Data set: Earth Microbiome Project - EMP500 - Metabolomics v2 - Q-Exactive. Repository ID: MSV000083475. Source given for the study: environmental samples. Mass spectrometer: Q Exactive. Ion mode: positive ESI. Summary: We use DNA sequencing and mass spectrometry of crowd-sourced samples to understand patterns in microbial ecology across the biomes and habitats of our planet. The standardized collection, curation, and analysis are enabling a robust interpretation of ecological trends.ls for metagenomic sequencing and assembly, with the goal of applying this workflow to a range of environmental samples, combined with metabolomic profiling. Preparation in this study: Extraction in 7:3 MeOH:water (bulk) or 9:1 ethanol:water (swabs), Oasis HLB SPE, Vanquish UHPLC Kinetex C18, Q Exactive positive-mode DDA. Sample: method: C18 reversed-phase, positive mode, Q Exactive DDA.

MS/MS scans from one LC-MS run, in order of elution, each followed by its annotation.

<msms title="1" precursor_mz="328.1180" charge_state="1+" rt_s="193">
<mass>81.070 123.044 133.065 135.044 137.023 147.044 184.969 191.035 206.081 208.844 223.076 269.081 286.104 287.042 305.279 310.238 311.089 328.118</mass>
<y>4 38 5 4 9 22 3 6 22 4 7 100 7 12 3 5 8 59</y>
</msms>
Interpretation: The ion is C18H18NO5+.
Assigned peaks: m/z 328.118 C18H18NO5+ precursor; m/z 269.081 C16H13O4+ (loss of C2H5NO); m/z 206.081 C11H12NO3+; m/z 191.035 C10H7O4+; m/z 147.044 C9H7O2+; m/z 137.023 C7H5O3+; m/z 135.044 C8H7O2+; m/z 133.065 C9H9O+; m/z 123.044 C7H7O2+; m/z 81.070 C6H9+

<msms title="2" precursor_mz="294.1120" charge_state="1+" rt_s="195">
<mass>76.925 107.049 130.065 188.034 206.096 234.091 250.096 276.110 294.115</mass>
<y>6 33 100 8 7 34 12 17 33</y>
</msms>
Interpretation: The ion is C18H16NO3+.
Assigned peaks: m/z 294.115 C18H16NO3+ precursor; m/z 234.091 C16H12NO+ (loss of C2H4O2); m/z 206.096 C15H12N+ (loss of C3H4O3); m/z 188.034 C10H6NO3+; m/z 130.065 C9H8N+; m/z 107.049 C7H7O+

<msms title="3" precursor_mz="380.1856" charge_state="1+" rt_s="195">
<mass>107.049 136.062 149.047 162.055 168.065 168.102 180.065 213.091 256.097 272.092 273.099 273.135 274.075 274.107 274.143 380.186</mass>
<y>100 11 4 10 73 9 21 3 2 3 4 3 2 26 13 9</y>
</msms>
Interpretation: Best ion formula, uncertain: C23H26NO4+.
Assigned peaks: m/z 380.186 C23H26NO4+ precursor; m/z 274.143 C16H20NO3+; m/z 274.107 C15H16NO4+; m/z 180.065 C9H10NO3+; m/z 168.102 C9H14NO2+; m/z 168.065 C8H10NO3+; m/z 162.055 C9H8NO2+; m/z 107.049 C7H7O+

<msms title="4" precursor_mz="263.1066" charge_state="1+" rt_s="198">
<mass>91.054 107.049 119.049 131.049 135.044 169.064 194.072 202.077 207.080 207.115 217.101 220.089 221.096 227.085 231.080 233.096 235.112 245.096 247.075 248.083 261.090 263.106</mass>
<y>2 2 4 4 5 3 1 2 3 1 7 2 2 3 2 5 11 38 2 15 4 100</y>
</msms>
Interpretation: The ion is C18H15O2+.
Assigned peaks: m/z 263.106 C18H15O2+ precursor; m/z 248.083 C17H12O2+•; m/z 247.075 C17H11O2+ (loss of CH4); m/z 245.096 C18H13O+ (loss of H2O); m/z 235.112 C17H15O+ (loss of CO); m/z 233.096 C17H13O+ (loss of CH2O); m/z 231.080 C17H11O+ (loss of CH4O); m/z 227.085 C18H11+ (loss of 2 H2O); m/z 217.101 C17H13+ (loss of CH2O2); m/z 207.080 C15H11O+ (loss of C3H4O); m/z 169.064 C12H9O+ (loss of C6H6O); m/z 135.044 C8H7O2+; m/z 131.049 C9H7O+; m/z 119.049 C8H7O+; m/z 107.049 C7H7O+; m/z 91.054 C7H7+

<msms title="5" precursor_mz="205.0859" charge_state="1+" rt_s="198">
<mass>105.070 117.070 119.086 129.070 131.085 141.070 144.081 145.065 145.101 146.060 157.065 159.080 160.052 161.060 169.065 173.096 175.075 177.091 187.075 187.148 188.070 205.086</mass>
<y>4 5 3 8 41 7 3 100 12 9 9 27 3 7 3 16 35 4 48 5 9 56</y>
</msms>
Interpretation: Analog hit: 1-[3-hydroxy-2-(2-hydroxypropan-2-yl)-2,3-dihydro-1-benzofuran-5-yl]ethanone | CC(=O)c1ccc2c(c1)C(O)C(C(C)(C)O)O2 | [M+H-H2O]+ | delta -14.0157 | -CH2. (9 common, 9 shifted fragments) Ion formula C12H13O3+. The link is tentative.
Assigned peaks: m/z 205.086 C12H13O3+ precursor; m/z 187.075 C12H11O2+ (loss of H2O); m/z 175.075 C11H11O2+ (loss of CH2O); m/z 169.065 C12H9O+ (loss of 2 H2O); m/z 161.060 C10H9O2+ (loss of C2H4O); m/z 159.080 C11H11O+ (loss of CH2O2); m/z 157.065 C11H9O+ (loss of CH4O2); m/z 145.065 C10H9O+ (loss of C2H4O2); m/z 141.070 C11H9+ (loss of CH2O2 + H2O); m/z 131.085 C10H11+ (loss of C2H2O3); m/z 129.070 C10H9+ (loss of C2H4O3); m/z 119.086 C9H11+ (loss of C3H2O3); m/z 117.070 C9H9+ (loss of C3H4O3); m/z 105.070 C8H9+

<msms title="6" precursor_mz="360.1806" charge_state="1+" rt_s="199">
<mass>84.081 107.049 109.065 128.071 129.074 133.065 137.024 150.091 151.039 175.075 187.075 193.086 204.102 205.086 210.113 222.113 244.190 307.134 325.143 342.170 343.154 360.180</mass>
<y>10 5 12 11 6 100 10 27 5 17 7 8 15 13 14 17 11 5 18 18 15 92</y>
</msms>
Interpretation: Best ion formula, uncertain: C20H26NO5+.
Assigned peaks: m/z 360.180 C20H26NO5+ precursor; m/z 343.154 C20H23O5+ (loss of NH3); m/z 342.170 C20H24NO4+ (loss of H2O); m/z 325.143 C20H21O4+ (loss of H2O + NH3); m/z 307.134 C20H19O3+ (loss of 2 H2O + NH3); m/z 222.113 C12H16NO3+; m/z 210.113 C11H16NO3+; m/z 205.086 C12H13O3+; m/z 204.102 C12H14NO2+; m/z 193.086 C11H13O3+; m/z 187.075 C12H11O2+; m/z 175.075 C11H11O2+; m/z 151.039 C8H7O3+; m/z 150.091 C9H12NO+; m/z 137.024 C7H5O3+; m/z 133.065 C9H9O+; m/z 128.071 C6H10NO2+; m/z 109.065 C7H9O+; m/z 107.049 C7H7O+; m/z 84.081 C5H10N+

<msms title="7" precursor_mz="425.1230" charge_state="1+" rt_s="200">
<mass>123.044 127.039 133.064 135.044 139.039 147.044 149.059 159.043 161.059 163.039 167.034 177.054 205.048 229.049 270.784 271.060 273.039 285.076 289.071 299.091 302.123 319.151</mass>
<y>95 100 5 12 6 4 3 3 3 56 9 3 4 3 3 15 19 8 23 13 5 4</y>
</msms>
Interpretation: The ion is C23H21O8+.
Assigned peaks: m/z 299.091 C17H15O5+; m/z 289.071 C15H13O6+; m/z 285.076 C16H13O5+; m/z 273.039 C14H9O6+; m/z 271.060 C15H11O5+; m/z 167.034 C8H7O4+; m/z 163.039 C9H7O3+; m/z 147.044 C9H7O2+; m/z 139.039 C7H7O3+; m/z 135.044 C8H7O2+; m/z 133.064 C9H9O+; m/z 127.039 C6H7O3+; m/z 123.044 C7H7O2+

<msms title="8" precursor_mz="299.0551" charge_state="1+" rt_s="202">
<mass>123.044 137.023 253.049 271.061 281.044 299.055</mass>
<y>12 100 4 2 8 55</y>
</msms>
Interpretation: The ion is C16H11O6+.
Assigned peaks: m/z 299.055 C16H11O6+ precursor; m/z 281.044 C16H9O5+ (loss of H2O); m/z 253.049 C15H9O4+ (loss of CH2O2); m/z 137.023 C7H5O3+

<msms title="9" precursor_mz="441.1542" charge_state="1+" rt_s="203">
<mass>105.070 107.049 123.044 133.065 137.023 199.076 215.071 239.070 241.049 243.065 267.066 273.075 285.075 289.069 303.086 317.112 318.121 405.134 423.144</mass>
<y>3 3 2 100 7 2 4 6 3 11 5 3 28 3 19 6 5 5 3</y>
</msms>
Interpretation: Best ion formula, uncertain: C24H25O8+.
Assigned peaks: m/z 405.134 C24H21O6+ (loss of 2 H2O); m/z 303.086 C16H15O6+; m/z 285.075 C16H13O5+; m/z 267.066 C16H11O4+; m/z 243.065 C14H11O4+; m/z 239.070 C15H11O3+; m/z 137.023 C7H5O3+; m/z 133.065 C9H9O+

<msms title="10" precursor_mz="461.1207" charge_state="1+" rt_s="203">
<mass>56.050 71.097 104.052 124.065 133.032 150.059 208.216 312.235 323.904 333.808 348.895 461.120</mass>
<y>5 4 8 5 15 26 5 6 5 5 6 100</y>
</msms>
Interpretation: No confident match or formula.

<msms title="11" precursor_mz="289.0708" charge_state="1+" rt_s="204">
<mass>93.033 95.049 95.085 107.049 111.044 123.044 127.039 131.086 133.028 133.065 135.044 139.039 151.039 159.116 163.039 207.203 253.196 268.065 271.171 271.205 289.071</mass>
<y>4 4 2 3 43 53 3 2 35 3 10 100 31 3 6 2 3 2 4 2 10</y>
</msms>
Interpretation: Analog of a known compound (O=c1cc(-c2ccc(O)c(O)c2O)oc2ccccc12); mass difference +18.0106, +H2O. (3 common, 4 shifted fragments) Ion formula C15H13O6+. The scaffold is a hypothesis. May be an in-source fragment of 7.
Assigned peaks: m/z 289.071 C15H13O6+ precursor; m/z 151.039 C8H7O3+; m/z 139.039 C7H7O3+; m/z 133.065 C9H9O+; m/z 133.028 C8H5O2+; m/z 123.044 C7H7O2+; m/z 111.044 C6H7O2+; m/z 95.049 C6H7O+; m/z 93.033 C6H5O+

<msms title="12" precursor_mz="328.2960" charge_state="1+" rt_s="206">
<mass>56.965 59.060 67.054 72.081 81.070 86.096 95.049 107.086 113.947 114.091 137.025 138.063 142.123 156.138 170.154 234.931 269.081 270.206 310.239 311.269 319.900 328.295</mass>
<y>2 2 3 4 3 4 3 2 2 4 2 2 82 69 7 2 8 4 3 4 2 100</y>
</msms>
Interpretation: The ion is C18H38N3O2+.
Assigned peaks: m/z 328.295 C18H38N3O2+ precursor; m/z 311.269 C18H35N2O2+ (loss of NH3); m/z 170.154 C10H20NO+; m/z 156.138 C9H18NO+; m/z 142.123 C8H16NO+; m/z 114.091 C6H12NO+; m/z 86.096 C5H12N+; m/z 72.081 C4H10N+

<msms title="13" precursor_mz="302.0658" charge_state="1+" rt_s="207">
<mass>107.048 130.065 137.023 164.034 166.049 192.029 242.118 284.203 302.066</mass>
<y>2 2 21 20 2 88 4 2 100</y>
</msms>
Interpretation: Best ion formula, uncertain: C15H12NO6+.
Possible structures for C15H11NO6 [M+H]+ (probability): O=C(C=Cc1ccc(O)c([N+](=O)[O-])c1)c1ccc(O)cc1O 0.10; 2-(3,4-dihydroxyphenyl)-3,5,7-trihydroxy-1H-quinolin-4-one, O=c1c(O)c(-c2ccc(O)c(O)c2)[nH]c2cc(O)cc(O)c12 0.05; none of these 0.85
Assigned peaks: m/z 302.066 C15H12NO6+ precursor; m/z 192.029 C9H6NO4+; m/z 164.034 C8H6NO3+; m/z 137.023 C7H5O3+

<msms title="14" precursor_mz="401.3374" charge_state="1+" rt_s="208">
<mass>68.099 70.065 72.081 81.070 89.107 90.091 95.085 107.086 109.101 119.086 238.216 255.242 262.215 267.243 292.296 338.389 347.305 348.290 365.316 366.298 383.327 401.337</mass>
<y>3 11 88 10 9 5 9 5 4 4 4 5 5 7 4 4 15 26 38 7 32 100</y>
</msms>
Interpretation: C22H45N2O4+; most likely C22H44N2O4 as [M+H]+. No structure assigned.
Assigned peaks: m/z 401.337 C22H45N2O4+ precursor; m/z 383.327 C22H43N2O3+ (loss of H2O); m/z 365.316 C22H41N2O2+ (loss of 2 H2O); m/z 348.290 C22H38NO2+ (loss of 2 H2O + NH3); m/z 347.305 C22H39N2O+ (loss of 3 H2O); m/z 267.243 C16H31N2O+; m/z 255.242 C15H31N2O+; m/z 238.216 C15H28NO+; m/z 109.101 C8H13+; m/z 107.086 C8H11+; m/z 95.085 C7H11+; m/z 90.091 C4H12NO+; m/z 89.107 C4H13N2+; m/z 81.070 C6H9+; m/z 72.081 C4H10N+; m/z 70.065 C4H8N+

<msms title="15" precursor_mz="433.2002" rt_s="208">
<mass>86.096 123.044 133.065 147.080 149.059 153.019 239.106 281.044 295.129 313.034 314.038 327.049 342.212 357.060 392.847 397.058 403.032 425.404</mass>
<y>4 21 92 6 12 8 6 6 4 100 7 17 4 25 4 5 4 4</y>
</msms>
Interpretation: Unassigned.

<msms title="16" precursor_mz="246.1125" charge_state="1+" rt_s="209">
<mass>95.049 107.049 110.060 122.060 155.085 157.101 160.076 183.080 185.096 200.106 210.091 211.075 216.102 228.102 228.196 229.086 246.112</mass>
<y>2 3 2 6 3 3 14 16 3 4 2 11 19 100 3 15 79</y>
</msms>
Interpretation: The ion is C14H16NO3+.
Assigned peaks: m/z 246.112 C14H16NO3+ precursor; m/z 229.086 C14H13O3+ (loss of NH3); m/z 228.102 C14H14NO2+ (loss of H2O); m/z 216.102 C13H14NO2+ (loss of CH2O); m/z 211.075 C14H11O2+ (loss of H2O + NH3); m/z 200.106 C13H14NO+ (loss of CH2O2); m/z 183.080 C13H11O+ (loss of CH5NO2); m/z 160.076 C10H10NO+ (loss of C4H6O2); m/z 122.060 C7H8NO+

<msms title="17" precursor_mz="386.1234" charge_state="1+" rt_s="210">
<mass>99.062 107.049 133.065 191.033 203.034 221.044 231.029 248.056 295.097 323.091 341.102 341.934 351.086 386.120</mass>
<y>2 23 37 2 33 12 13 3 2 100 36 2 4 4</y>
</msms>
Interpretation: Best ion formula, uncertain: C20H20NO7+.
Assigned peaks: m/z 386.120 C20H20NO7+ precursor; m/z 341.102 C19H17O6+ (loss of CH3NO); m/z 323.091 C19H15O5+ (loss of CH5NO2); m/z 231.029 C12H7O5+; m/z 221.044 C11H9O5+; m/z 203.034 C11H7O4+; m/z 133.065 C9H9O+; m/z 107.049 C7H7O+

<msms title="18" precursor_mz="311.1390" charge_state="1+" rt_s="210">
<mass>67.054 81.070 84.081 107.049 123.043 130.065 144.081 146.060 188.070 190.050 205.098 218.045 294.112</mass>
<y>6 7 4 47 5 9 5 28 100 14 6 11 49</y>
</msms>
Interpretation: C18H18N2O3, [M+H]+: c1cccc(O)c1CNC(Cc1c[nH]c2ccccc12)C(=O)O or an isomer (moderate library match).
Assigned peaks: m/z 294.112 C18H16NO3+ (loss of NH3); m/z 205.098 C11H13N2O2+; m/z 188.070 C11H10NO2+; m/z 146.060 C9H8NO+; m/z 144.081 C10H10N+; m/z 130.065 C9H8N+; m/z 107.049 C7H7O+

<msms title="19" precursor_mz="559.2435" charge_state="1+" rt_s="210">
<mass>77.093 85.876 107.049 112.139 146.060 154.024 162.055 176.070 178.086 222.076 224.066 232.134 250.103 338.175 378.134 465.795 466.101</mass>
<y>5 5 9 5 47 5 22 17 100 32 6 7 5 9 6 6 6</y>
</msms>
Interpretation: Unassigned.

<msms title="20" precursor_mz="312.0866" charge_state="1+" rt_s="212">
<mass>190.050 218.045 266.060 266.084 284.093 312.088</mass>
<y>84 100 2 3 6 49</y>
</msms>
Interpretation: C17H14NO5+; most likely C17H13NO5 as [M+H]+. No structure assigned.
Assigned peaks: m/z 312.088 C17H14NO5+ precursor; m/z 218.045 C11H8NO4+ (loss of C6H6O); m/z 190.050 C10H8NO3+

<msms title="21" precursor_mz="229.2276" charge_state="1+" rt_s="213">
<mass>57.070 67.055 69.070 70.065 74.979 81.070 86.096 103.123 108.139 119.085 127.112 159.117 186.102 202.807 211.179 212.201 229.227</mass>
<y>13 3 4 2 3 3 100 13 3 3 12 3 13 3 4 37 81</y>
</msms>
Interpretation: C13H29N2O+; most likely C13H28N2O as [M+H]+. No structure assigned.
Assigned peaks: m/z 229.227 C13H29N2O+ precursor; m/z 212.201 C13H26NO+ (loss of NH3); m/z 127.112 C8H15O+; m/z 103.123 C5H15N2+; m/z 86.096 C5H12N+; m/z 69.070 C5H9+; m/z 57.070 C4H9+

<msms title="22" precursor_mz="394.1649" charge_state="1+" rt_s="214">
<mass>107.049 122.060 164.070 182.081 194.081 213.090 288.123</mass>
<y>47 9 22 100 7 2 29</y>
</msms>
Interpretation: Best ion formula, uncertain: C23H24NO5+.
Assigned peaks: m/z 288.123 C16H18NO4+; m/z 194.081 C10H12NO3+; m/z 182.081 C9H12NO3+; m/z 164.070 C9H10NO2+; m/z 122.060 C7H8NO+; m/z 107.049 C7H7O+

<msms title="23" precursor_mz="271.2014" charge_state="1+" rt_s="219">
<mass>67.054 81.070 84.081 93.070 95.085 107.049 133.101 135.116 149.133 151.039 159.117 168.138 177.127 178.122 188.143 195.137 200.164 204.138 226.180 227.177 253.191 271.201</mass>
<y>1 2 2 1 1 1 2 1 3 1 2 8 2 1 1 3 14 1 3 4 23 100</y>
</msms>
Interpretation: C14H27N2O3+; most likely C14H26N2O3 as [M+H]+. No structure assigned.
Possible structures for C14H26N2O3 [M+H]+ (probability): 6-(2-oxo-5-pentylimidazolidin-4-yl)hexanoic acid, CCCCCC1NC(=O)NC1CCCCCC(=O)O 0.15; none of these 0.85
Assigned peaks: m/z 271.201 C14H27N2O3+ precursor; m/z 253.191 C14H25N2O2+ (loss of H2O); m/z 226.180 C13H24NO2+ (loss of CH3NO); m/z 204.138 C13H18NO+ (loss of CH9NO2); m/z 200.164 C11H22NO2+ (loss of C3H5NO); m/z 195.137 C12H19O2+ (loss of C2H8N2O); m/z 188.143 C13H18N+ (loss of CH9NO3); m/z 178.122 C11H16NO+ (loss of C3H11NO2); m/z 177.127 C12H17O+ (loss of C2H10N2O2); m/z 168.138 C10H18NO+; m/z 159.117 C12H15+; m/z 95.085 C7H11+; m/z 93.070 C7H9+; m/z 84.081 C5H10N+; m/z 81.070 C6H9+; m/z 67.054 C5H7+

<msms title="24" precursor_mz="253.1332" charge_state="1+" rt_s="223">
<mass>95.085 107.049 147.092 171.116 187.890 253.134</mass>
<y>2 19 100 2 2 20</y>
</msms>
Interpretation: C16H17N2O+; most likely C16H16N2O as [M+H]+. No structure assigned.
Possible structures for C16H16N2O [M+H]+ (probability): CCc1nc2ccccc2n1Cc1ccccc1O (in silico) 0.19; 4-[(2-ethylbenzimidazol-1-yl)methyl]phenol, CCc1nc2ccccc2n1Cc1ccc(O)cc1 0.10; 4-[(5,6-dimethylbenzimidazol-1-yl)methyl]phenol, Cc1cc2ncn(Cc3ccc(O)cc3)c2cc1C 0.04; none of these 0.67
Assigned peaks: m/z 253.134 C16H17N2O+ precursor; m/z 147.092 C9H11N2+; m/z 107.049 C7H7O+

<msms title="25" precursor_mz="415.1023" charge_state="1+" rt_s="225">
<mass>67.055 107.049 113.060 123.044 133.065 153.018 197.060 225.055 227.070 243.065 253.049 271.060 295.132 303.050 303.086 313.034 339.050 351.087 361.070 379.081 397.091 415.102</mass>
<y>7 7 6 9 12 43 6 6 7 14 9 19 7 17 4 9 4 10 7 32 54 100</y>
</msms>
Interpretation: The ion is C21H19O9+.
Assigned peaks: m/z 415.102 C21H19O9+ precursor; m/z 397.091 C21H17O8+ (loss of H2O); m/z 379.081 C21H15O7+ (loss of 2 H2O); m/z 361.070 C21H13O6+ (loss of 3 H2O); m/z 351.087 C20H15O6+ (loss of CH2O2 + H2O); m/z 339.050 C18H11O7+ (loss of C3H8O2); m/z 313.034 C16H9O7+; m/z 303.086 C16H15O6+; m/z 303.050 C15H11O7+; m/z 271.060 C15H11O5+; m/z 253.049 C15H9O4+; m/z 243.065 C14H11O4+; m/z 227.070 C14H11O3+; m/z 225.055 C14H9O3+; m/z 197.060 C13H9O2+; m/z 153.018 C7H5O4+; m/z 133.065 C9H9O+; m/z 123.044 C7H7O2+; m/z 113.060 C6H9O2+; m/z 107.049 C7H7O+; m/z 67.055 C5H7+
